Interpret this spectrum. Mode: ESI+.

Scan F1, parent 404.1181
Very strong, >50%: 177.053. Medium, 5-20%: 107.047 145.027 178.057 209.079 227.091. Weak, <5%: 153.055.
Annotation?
Composition C16H22NO11+; not identified further. This ion alone may not settle the call. Estimated probability 0.94. Elutes at 88 s.
Peaks:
  227.091 C11H15O5+
  177.053 C10H9O3+
  153.055 C8H9O3+
  145.027 C9H5O2+

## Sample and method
Organism: Citrus sinensis
MS platform: maXis 4G
Preparation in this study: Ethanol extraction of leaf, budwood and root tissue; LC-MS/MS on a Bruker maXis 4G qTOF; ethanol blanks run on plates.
Sample metadata: setting: orchard grove; extract: ethanol; strain: Temple scion; genotype: rootstock Cleopatra Mandarin; disease rating: 3; material: Budwood
Project: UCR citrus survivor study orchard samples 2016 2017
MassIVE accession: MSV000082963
